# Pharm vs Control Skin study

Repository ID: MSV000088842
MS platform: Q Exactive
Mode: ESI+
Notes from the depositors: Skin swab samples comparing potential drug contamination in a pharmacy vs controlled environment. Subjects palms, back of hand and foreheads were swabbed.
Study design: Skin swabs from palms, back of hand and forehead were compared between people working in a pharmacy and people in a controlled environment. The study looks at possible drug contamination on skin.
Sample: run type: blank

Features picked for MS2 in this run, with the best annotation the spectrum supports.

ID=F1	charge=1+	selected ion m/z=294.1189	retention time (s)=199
97.0287(6.3) (C5H5O2+ loss of C6H15NO6)
115.0392(100.0) (C5H7O3+ loss of C6H13NO5)
130.8929(6.1)
133.0491(7.7) (C5H9O4+ loss of C6H11NO4)
Annotation: Ion formula C11H20NO8+; adduct and structure open. Estimated probability 0.95.

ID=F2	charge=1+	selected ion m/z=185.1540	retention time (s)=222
57.0341(4.3) (C3H5O+ loss of C8H16O)
57.0704(4.6) (C4H9+ loss of C7H12O2)
61.0290(5.4) (C2H5O2+ loss of C9H16)
69.0704(17.2) (C5H9+ loss of C6H12O2)
79.0541(4.0) (C6H7+ loss of C5H14O2)
81.0701(8.0) (C6H9+ loss of C5H12O2)
83.0858(13.3) (C6H11+ loss of C5H10O2)
84.9599(52.7)
85.0651(19.8) (C5H9O+ loss of C6H12O)
95.0857(9.5) (C7H11+ loss of C4H10O2)
97.0653(6.0) (C6H9O+ loss of C5H12O)
102.9706(4.8)
107.0858(19.3) (C8H11+ loss of C3H10O2)
109.1015(23.8) (C8H13+ loss of C3H8O2)
116.0024(7.1)
116.9715(4.0)
121.1015(15.1) (C9H13+ loss of C2H8O2)
123.1171(100.0) (C9H15+ loss of C2H6O2)
125.0959(6.1) (C8H13O+ loss of C3H8O)
127.1119(11.9) (C8H15O+ loss of C3H6O)
143.9971(10.4)
149.1328(13.5) (C11H17+ loss of 2 H2O)
162.0079(13.3)
167.1076(4.4)
167.1433(20.9) (C11H19O+ loss of H2O)
Annotation: C11H21O2+; most likely C11H20O2 as [M+H]+. No structure assigned. Estimated probability 0.94.
Candidates for C11H20O2 [M+H]+, with the chance of each: delta-Undecalactone, CCCCCCC1CCCC(=O)O1: 6% | 1-(2-hydroxy-2,6,6-trimethylcyclohexyl)ethanone, CC(=O)C1C(C)(C)CCCC1(C)O: 5% | not listed: 89%

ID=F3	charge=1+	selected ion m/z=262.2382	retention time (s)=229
58.0657(7.5) (C3H8N+)
88.0763(9.3) (C4H10NO+ loss of C10H22O2)
90.9770(7.7)
103.1266(5.1)
114.9491(5.3)
122.0816(7.1) (C4H12NO3+ loss of C10H20)
214.2168(37.5) (C13H28NO+ loss of CH4O2)
262.2380(100.0) (C14H32NO3+ (precursor))
Annotation: Ion formula C14H32NO3+; adduct and structure open. Estimated probability 0.94.
Candidates for C14H32NO3 [M]+, with the chance of each: CCCCCCCCCC[N+](O)(CCO)CCO (in silico): 15% | not listed: 85%

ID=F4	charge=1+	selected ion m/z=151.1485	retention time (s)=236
67.0547(25.6) (C5H7+ loss of C6H12)
81.0700(33.8) (C6H9+ loss of C5H10)
86.9930(7.7)
89.0600(7.7)
93.0702(7.4) (C7H9+ loss of C4H10)
95.0856(100.0) (C7H11+ loss of C4H8)
100.0245(24.5)
105.0036(11.3)
109.0649(16.5)
109.1014(78.2) (C8H13+ loss of C3H6)
110.0090(7.6)
123.0810(10.5)
128.0193(65.4)
151.1483(23.8) (C11H19+ (precursor))
Annotation: Ion formula C11H19+; adduct and structure open. Estimated probability 1.00.

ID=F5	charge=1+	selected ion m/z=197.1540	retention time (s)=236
50.0001(5.6)
50.0062(5.5)
55.0548(14.3) (C4H7+ loss of C8H14O2)
57.0706(16.2) (C4H9+ loss of C8H12O2)
62.9437(5.8)
67.0546(8.4) (C5H7+ loss of C7H14O2)
68.9186(6.1)
69.0703(63.8) (C5H9+ loss of C7H12O2)
73.0652(28.0) (C4H9O+ loss of C8H12O)
81.0701(24.8) (C6H9+ loss of C6H12O2)
85.0650(10.8) (C5H9O+ loss of C7H12O)
90.0059(7.0)
95.0856(100.0) (C7H11+ loss of C5H10O2)
109.1013(75.6) (C8H13+ loss of C4H8O2)
111.1167(16.6) (C8H15+ loss of C4H6O2)
120.9742(7.6)
121.1012(11.8) (C9H13+ loss of C3H8O2)
123.0807(10.1) (C8H11O+ loss of C4H10O)
137.0966(11.2) (C9H13O+ loss of C3H8O)
139.0757(13.1) (C8H11O2+ loss of C4H10)
151.1484(36.7) (C11H19+ loss of CH2O2)
Annotation: Ion formula probably C12H21O2+. This ion alone may not settle the call. Estimated probability 0.76.
